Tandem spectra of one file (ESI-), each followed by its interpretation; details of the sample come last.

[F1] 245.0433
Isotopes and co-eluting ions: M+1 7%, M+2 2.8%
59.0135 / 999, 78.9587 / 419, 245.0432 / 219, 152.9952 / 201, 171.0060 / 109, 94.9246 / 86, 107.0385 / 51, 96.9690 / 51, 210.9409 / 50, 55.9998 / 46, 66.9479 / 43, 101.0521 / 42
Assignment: The ion is C6H14O8P-. Class: Organic phosphoric acids and derivatives. Estimated probability 0.97. tR 4.8 min. CE 35.
Assigned peaks: 59.0135: C2H3O2- (loss of C4H11O6P) | 78.9587: O3P- (loss of C6H14O5) | 96.9690: H2O4P- (loss of C6H12O4) | 152.9952: C3H6O5P- (loss of C3H8O3) | 171.0060: C3H8O6P- (loss of C3H6O2) | 245.0432: C6H14O8P- (precursor)

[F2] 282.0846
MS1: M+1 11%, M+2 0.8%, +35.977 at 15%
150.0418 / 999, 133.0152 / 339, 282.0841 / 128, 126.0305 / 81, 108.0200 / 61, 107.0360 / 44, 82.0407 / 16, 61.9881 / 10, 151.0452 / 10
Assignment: Level 2: Guanosine | C10H13N5O5 | [M-H]- | Nc1nc(=O)c2ncn(C3OC(CO)C(O)C3O)c2[nH]1. Compound class: Purine nucleosides. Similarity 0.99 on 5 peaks. tR 4.8 min. CE 35.
Assigned peaks: 82.0407: C3H4N3- | 107.0360: C4H3N4- (loss of C6H9NO5) | 108.0200: C4H2N3O- (loss of C6H10N2O4) | 126.0305: C4H4N3O2- (loss of C6H8N2O3) | 150.0418: C5H4N5O- from *n1cnc2c(=O)nc(N)[nH]c21 | 282.0841: C10H12N5O5- (precursor)

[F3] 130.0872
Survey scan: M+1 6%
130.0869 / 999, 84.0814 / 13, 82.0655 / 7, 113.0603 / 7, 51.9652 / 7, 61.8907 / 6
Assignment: The ion is C6H12NO2-. Class: Carboxylic acids and derivatives. Estimated probability 1.00. tR 4.8 min. CE 35.
Assigned peaks: 82.0655: C5H8N- (loss of CH4O2) | 84.0814: C5H10N- (loss of CH2O2) | 113.0603: C6H9O2- (loss of NH3) | 130.0869: C6H12NO2- (precursor)

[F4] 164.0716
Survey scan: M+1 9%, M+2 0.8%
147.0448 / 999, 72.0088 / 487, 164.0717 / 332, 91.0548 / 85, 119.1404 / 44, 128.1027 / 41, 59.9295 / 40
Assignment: C9H11NO2, seen as [M-H]-; assigned to Phenylalanine, NC(Cc1ccccc1)C(=O)O. Class: Carboxylic acids and derivatives. Estimated probability 0.97. tR 4.8 min. CE 35.
Assigned peaks: 72.0088: C2H2NO2- (loss of C7H8) | 91.0548: C7H7- from *Cc1ccccc1 | 147.0448: C9H7O2- (loss of NH3) | 164.0717: C9H10NO2- (precursor)
Possible structures for C9H11NO2 [M-H]- (probability): Phenylalanine, NC(Cc1ccccc1)C(=O)O 97% | other 3%

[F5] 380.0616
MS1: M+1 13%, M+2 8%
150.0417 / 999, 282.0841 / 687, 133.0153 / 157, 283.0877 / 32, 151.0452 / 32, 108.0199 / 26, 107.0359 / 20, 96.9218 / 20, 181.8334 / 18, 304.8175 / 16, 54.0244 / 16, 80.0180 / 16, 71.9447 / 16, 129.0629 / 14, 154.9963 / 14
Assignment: Formula C10H16N5O9P ([M-H]-), rings plus double bonds: 6. No structure assigned. tR 4.9 min. CE 35.
Assigned peaks: 150.0417: C5H4N5O- | 282.0841: C10H12N5O5- (loss of H3PO4)

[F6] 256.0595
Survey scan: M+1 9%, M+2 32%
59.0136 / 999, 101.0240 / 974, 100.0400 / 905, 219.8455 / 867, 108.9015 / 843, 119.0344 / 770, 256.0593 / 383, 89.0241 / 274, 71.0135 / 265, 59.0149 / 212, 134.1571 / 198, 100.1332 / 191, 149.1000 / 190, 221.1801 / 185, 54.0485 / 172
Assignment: C8H15ClNO6-; most likely C8H15NO6 as [M+Cl]-. No structure assigned. Class: Organooxygen compounds. Estimated probability 0.96. tR 4.9 min. CE 35.
Assigned peaks: 59.0136: C2H3O2- (loss of C6H12ClNO4) | 71.0135: C3H3O2- (loss of C5H12ClNO4) | 89.0241: C3H5O3- (loss of C5H10ClNO3) | 100.0400: C4H6NO2- (loss of C4H9ClO4) | 101.0240: C4H5O3- (loss of C4H10ClNO3) | 119.0344: C4H7O4- (loss of C4H8ClNO2) | 256.0593: C8H15ClNO6- (precursor)
Possible structures for C8H15NO6 [M+Cl]- (probability): N-acetylglucosamine, CC(=O)NC1C(O)OC(CO)C(O)C1O 30% | N-Acetyl-D-Mannosamine, CC(=O)NC(C=O)C(O)C(O)C(O)CO 9% | other 61%

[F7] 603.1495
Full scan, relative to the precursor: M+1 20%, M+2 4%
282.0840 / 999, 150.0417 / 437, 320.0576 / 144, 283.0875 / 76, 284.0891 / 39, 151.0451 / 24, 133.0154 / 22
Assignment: Unassigned. tR 4.9 min. CE 35.

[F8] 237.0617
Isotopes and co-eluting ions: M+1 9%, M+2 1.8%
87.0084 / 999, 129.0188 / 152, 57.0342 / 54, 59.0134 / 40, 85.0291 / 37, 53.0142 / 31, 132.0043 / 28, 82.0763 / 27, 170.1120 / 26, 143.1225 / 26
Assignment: The ion is C8H13O8-. Estimated probability 1.00. tR 4.9 min. CE 35.
Assigned peaks: 57.0342: C3H5O- (loss of C5H8O7) | 59.0134: C2H3O2- (loss of C6H10O6) | 87.0084: C3H3O3- (loss of C5H10O5) | 129.0188: C5H5O4- (loss of C3H8O4)

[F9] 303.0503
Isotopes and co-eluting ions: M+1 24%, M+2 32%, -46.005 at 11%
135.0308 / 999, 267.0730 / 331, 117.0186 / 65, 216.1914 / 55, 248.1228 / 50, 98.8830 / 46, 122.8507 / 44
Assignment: The ion is C10H12ClN4O5-. Estimated probability 0.98. tR 4.9 min. CE 35.
Assigned peaks: 117.0186: C4H5O4- (loss of C6H7ClN4O) | 135.0308: C5H3N4O- (loss of C5H9ClO4) | 267.0730: C10H11N4O5- (loss of HCl)

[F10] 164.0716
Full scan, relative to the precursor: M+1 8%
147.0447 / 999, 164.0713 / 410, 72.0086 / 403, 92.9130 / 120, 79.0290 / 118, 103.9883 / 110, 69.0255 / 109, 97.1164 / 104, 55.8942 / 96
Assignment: C9H10NO2-; most likely C9H11NO2 as [M-H]-. No structure assigned. Estimated probability 0.99. tR 4.9 min. CE 35.
Assigned peaks: 72.0086: C2H2NO2- (loss of C7H8) | 147.0447: C9H7O2- (loss of NH3) | 164.0713: C9H10NO2- (precursor)
Possible structures for C9H11NO2 [M-H]- (probability): Phenylalanine, NC(Cc1ccccc1)C(=O)O 47% | other 53%

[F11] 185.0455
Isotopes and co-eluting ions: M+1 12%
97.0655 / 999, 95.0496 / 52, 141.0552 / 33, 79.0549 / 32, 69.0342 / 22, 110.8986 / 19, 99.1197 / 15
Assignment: C8H9O5-; most likely C8H10O5 as [M-H]-. No structure assigned. Estimated probability 0.97. tR 5.0 min. CE 35.
Assigned peaks: 95.0496: C6H7O- (loss of C2H2O4) | 97.0655: C6H9O- (loss of C2O4)
Possible structures for C8H10O5 [M-H]- (probability): 3-(2-hydroxy-4-methyl-5-oxo-2H-furan-3-yl)propanoic acid, CC1=C(CCC(=O)O)C(O)OC1=O 10% | other 90%

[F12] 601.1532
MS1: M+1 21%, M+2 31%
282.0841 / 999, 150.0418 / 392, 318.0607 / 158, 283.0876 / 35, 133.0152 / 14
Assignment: The ion is C20H26ClN10O10-. This ion alone may not settle the call. Estimated probability 0.97. tR 5.0 min. CE 35.
Assigned peaks: 150.0418: C5H4N5O-

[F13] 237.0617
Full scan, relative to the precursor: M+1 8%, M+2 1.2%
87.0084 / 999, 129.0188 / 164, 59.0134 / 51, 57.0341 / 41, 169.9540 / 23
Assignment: The ion is C8H13O8-. Estimated probability 0.99. tR 5.0 min. CE 35.
Assigned peaks: 57.0341: C3H5O- (loss of C5H8O7) | 59.0134: C2H3O2- (loss of C6H10O6) | 87.0084: C3H3O3- (loss of C5H10O5) | 129.0188: C5H5O4- (loss of C3H8O4)
Possible structures for C8H14O8 [M-H]- (probability): 3-Deoxy-manno-oct-2-ulosonic acid, O=C(O)C1(O)CC(O)C(O)C(C(O)CO)O1 31% | O=C(O)C(=O)CC(O)C(O)C(O)C(O)CO 25% | other 44%

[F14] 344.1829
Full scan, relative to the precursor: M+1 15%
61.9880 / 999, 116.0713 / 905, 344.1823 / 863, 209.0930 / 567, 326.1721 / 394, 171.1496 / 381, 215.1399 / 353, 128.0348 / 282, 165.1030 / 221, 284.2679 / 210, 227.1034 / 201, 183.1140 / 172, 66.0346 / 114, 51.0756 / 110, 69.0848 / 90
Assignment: The ion is C15H26N3O6-. Class: Carboxylic acids and derivatives. Estimated probability 1.00. tR 5.0 min. CE 35.
Assigned peaks: 66.0346: C4H4N- | 116.0713: C5H10NO2- | 128.0348: C5H6NO3- | 165.1030: C9H13N2O- (loss of C6H13NO5) | 171.1496: C9H19N2O- (loss of C6H7NO5) | 183.1140: C9H15N2O2- (loss of C6H11NO4) | 209.0930: C10H13N2O3- (loss of C5H13NO3) | 215.1399: C10H19N2O3- (loss of C5H7NO3) | 227.1034: C10H15N2O4- (loss of C5H11NO2) | 344.1823: C15H26N3O6- (precursor)

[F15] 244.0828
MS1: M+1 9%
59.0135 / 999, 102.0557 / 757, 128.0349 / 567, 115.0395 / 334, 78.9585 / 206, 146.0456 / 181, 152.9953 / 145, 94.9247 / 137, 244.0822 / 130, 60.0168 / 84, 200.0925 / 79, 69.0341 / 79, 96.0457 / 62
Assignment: The ion is C10H14NO6-. Class: Carboxylic acids and derivatives. Estimated probability 1.00. tR 5.0 min. CE 35.
Assigned peaks: 59.0135: C2H3O2- (loss of C8H11NO4) | 69.0341: C4H5O- (loss of C6H9NO5) | 96.0457: C5H6NO- (loss of C5H8O5) | 102.0557: C4H8NO2- (loss of C6H6O4) | 115.0395: C5H7O3- (loss of C5H7NO3) | 128.0349: C5H6NO3- (loss of C5H8O3) | 146.0456: C5H8NO4- (loss of C5H6O2) | 200.0925: C9H14NO4- (loss of CO2) | 244.0822: C10H14NO6- (precursor)

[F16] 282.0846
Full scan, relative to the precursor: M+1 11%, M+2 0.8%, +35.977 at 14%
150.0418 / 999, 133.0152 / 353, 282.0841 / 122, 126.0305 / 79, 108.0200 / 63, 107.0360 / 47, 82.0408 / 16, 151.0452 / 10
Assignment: [M-H]-, C10H13N5O5, n1cn(C2OC(CO)C(O)C2O)c2[nH]c(N)nc(=O)c12, Guanosine [level 2]. (Nucleosides, nucleotides, and analogues > Purine nucleosides). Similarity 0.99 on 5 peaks. Co-elutes with F12, which gives this ion as a fragment: possibly formed in the source. tR 5.0 min. CE 35.
Assigned peaks: 82.0408: C3H4N3- | 107.0360: C4H3N4- (loss of C6H9NO5) | 108.0200: C4H2N3O- (loss of C6H10N2O4) | 126.0305: C4H4N3O2- (loss of C6H8N2O3) | 150.0418: C5H4N5O- from *n1cnc2c(=O)nc(N)[nH]c21 | 282.0841: C10H12N5O5- (precursor)

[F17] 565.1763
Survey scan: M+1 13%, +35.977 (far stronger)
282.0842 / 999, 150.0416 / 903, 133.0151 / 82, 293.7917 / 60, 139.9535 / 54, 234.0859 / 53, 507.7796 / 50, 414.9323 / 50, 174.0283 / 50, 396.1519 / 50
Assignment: The ion is C20H25N10O10-. Estimated probability 0.99. tR 5.0 min. CE 35.
Assigned peaks: 150.0416: C5H4N5O-

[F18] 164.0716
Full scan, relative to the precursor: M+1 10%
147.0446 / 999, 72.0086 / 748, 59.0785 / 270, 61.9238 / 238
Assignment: C9H10NO2-; most likely C9H11NO2 as [M-H]-. No structure assigned. Estimated probability 0.98. tR 5.0 min. CE 35.
Assigned peaks: 72.0086: C2H2NO2- (loss of C7H8) | 147.0446: C9H7O2- (loss of NH3)
Possible structures for C9H11NO2 [M-H]- (probability): Phenylalanine, NC(Cc1ccccc1)C(=O)O 32% | other 68%

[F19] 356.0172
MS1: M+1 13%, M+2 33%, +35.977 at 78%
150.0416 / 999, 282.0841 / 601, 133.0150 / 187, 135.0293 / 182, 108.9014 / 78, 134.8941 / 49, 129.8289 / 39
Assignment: Unknown. tR 5.1 min. CE 35.

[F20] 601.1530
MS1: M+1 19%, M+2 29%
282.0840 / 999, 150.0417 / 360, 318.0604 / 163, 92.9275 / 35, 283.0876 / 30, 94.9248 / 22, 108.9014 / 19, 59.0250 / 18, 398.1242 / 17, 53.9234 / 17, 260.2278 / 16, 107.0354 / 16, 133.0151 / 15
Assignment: The ion is C20H26ClN10O10-. This ion alone may not settle the call. Estimated probability 0.97. tR 5.1 min. CE 35.
Assigned peaks: 150.0417: C5H4N5O-

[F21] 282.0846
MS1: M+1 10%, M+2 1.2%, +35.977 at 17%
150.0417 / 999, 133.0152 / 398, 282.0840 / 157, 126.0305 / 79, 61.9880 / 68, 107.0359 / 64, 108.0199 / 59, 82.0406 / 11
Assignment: Level 2: Guanosine | C10H13N5O5 | [M-H]- | Nc1nc(=O)c2ncn(C3OC(CO)C(O)C3O)c2[nH]1 Regioisomers cannot be ruled out by MS2. Compound class: Nucleosides, nucleotides, and analogues > Purine nucleosides. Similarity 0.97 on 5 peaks. May be an in-source fragment of F19. tR 5.1 min. CE 35.
Assigned peaks: 82.0406: C3H4N3- | 107.0359: C4H3N4- (loss of C6H9NO5) | 108.0199: C4H2N3O- (loss of C6H10N2O4) | 126.0305: C4H4N3O2- (loss of C6H8N2O3) | 150.0417: C5H4N5O- from *n1cnc2c(=O)nc(N)[nH]c21 | 282.0840: C10H12N5O5- (precursor)

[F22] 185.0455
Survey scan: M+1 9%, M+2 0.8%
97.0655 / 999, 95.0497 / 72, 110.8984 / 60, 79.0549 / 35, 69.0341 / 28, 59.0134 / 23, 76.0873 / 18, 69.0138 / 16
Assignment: C8H9O5-; most likely C8H10O5 as [M-H]-. No structure assigned. Estimated probability 0.97. tR 5.1 min. CE 35.
Assigned peaks: 95.0497: C6H7O- (loss of C2H2O4) | 97.0655: C6H9O- (loss of C2O4)
Possible structures for C8H10O5 [M-H]- (probability): 3-(2-hydroxy-4-methyl-5-oxo-2H-furan-3-yl)propanoic acid, CC1=C(CCC(=O)O)C(O)OC1=O 10% | other 90%

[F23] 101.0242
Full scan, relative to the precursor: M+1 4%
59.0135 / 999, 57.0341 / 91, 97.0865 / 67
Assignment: The ion is C4H5O3-. Estimated probability 0.97. tR 5.1 min. CE 35.
Assigned peaks: 57.0341: C3H5O- (loss of CO2) | 59.0135: C2H3O2- (loss of C2H2O)

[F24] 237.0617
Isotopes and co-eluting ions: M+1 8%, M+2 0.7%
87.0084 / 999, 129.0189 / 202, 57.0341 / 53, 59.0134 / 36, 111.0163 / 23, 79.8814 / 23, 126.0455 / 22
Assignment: The ion is C8H13O8-. Estimated probability 1.00. tR 5.2 min. CE 35.
Assigned peaks: 57.0341: C3H5O- (loss of C5H8O7) | 87.0084: C3H3O3- (loss of C5H10O5) | 129.0189: C5H5O4- (loss of C3H8O4)

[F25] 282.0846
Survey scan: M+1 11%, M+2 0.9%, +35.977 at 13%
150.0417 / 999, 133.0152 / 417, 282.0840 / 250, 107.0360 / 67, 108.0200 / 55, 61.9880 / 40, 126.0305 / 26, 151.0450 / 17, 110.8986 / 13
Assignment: Putatively Guanosine (C10H13N5O5, [M-H]-): Nc1nc(=O)c2ncn(C3OC(CO)C(O)C3O)c2[nH]1 Regioisomers cannot be ruled out by MS2. Compound class: Purine nucleosides. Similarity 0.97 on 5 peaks. tR 5.2 min. CE 35.
Assigned peaks: 107.0360: C4H3N4- (loss of C6H9NO5) | 108.0200: C4H2N3O- (loss of C6H10N2O4) | 126.0305: C4H4N3O2- (loss of C6H8N2O3) | 150.0417: C5H4N5O- from *n1cnc2c(=O)nc(N)[nH]c21 | 282.0840: C10H12N5O5- (precursor)

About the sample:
Sample origin: Vibrio cholerae
Acquired on: Thermo Fusion Orbitrap
This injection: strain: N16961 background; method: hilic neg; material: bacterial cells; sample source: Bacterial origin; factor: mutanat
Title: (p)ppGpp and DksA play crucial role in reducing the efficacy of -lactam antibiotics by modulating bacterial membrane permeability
